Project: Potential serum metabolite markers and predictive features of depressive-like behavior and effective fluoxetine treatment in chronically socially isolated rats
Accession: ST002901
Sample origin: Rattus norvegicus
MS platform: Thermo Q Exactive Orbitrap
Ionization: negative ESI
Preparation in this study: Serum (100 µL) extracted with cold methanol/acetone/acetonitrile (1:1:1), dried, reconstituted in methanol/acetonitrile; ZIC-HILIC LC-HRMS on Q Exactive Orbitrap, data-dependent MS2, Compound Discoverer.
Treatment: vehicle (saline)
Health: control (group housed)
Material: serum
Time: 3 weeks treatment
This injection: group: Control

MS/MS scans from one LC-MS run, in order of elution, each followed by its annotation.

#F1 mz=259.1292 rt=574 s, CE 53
82.0304 10% [C4H4NO- (C7H15NO4 lost)];
96.1350 8%;
128.0364 76% [C5H6NO3- (C6H13NO2 lost)];
130.0885 100% [C6H12NO2- (C5H7NO3 lost)];
186.9660 10%;
197.1304 11% [C10H17N2O2- (CH2O3 lost)];
241.1202 15% [C11H17N2O4- (H2O lost)];
259.1298 29% [C11H19N2O5- precursor]
Result: Ion formula C11H19N2O5-; adduct and structure open. Likely class: Carboxylic acids and derivatives.

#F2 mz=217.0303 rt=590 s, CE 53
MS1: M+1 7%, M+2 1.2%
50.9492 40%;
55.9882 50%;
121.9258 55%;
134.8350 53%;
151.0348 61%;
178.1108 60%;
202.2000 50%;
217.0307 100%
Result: Unassigned.

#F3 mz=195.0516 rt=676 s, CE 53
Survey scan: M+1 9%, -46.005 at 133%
57.0345 8% [C3H5O- (C3H6O6 lost)];
59.0137 47% [C2H3O2- (C4H8O5 lost)];
71.0140 12% [C3H3O2- (C3H8O5 lost)];
72.9932 14% [C2HO3- (C4H10O4 lost)];
75.0090 100% [C2H3O3- (C4H8O4 lost)];
89.0250 10% [C3H5O3- (C3H6O4 lost)];
91.9762 8%;
176.7817 7%;
177.0416 16% [C6H9O6- (H2O lost)];
195.0517 74% [C6H11O7- precursor]
Result: Ion formula C6H11O7-; adduct and structure open.

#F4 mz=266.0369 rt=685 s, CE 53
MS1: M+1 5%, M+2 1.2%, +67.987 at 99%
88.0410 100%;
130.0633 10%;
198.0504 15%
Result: Not annotated.

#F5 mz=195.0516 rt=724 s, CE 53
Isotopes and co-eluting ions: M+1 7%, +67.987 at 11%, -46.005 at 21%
59.0138 41% [C2H3O2- (C4H8O5 lost)];
72.9935 13% [C2HO3- (C4H10O4 lost)];
75.0090 100% [C2H3O3- (C4H8O4 lost)];
75.0129 14%;
137.1520 11%;
177.0413 15% [C6H9O6- (H2O lost)];
195.0514 77% [C6H11O7- precursor]
Result: Ion formula C6H11O7-; adduct and structure open.

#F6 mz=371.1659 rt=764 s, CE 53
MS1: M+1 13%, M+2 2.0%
91.9753 5%;
131.0839 100%;
174.0894 15% [C6H12N3O3- (C6H12N3NaO3 lost)];
371.1661 10% [C12H24N6NaO6- precursor]
Result: Ion formula C12H24N6NaO6-; adduct and structure open. Another ion of the same compound would help confirm this.

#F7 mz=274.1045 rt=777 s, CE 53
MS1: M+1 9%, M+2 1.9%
58.0295 22% [C2H4NO-];
74.0250 26% [C2H4NO2-];
127.0523 48% [C5H7N2O2- (C5H9NO4 lost)];
128.0365 100% [C5H6NO3- (C5H10N2O3 lost)];
145.0629 92% [C5H9N2O3- (C5H7NO3 lost)];
256.0942 29% [C10H14N3O5- (H2O lost)];
274.1042 58% [C10H16N3O6- precursor]
Result: Ion formula C10H16N3O6-; adduct and structure open. Likely class: Carboxylic acids and derivatives.

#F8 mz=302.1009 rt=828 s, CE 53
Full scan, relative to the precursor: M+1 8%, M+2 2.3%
78.9593 100% [O3P-];
85.0643 6%;
168.0444 23% [C4H11NO4P- (C5H10O4 lost)];
180.7907 6%;
185.1598 7%;
193.1720 7%;
242.0797 35% [C7H17NO6P- (C2H4O2 lost)]
Result: Ion formula C9H21NO8P-; adduct and structure open. Likely class: Organic phosphoric acids and derivatives.
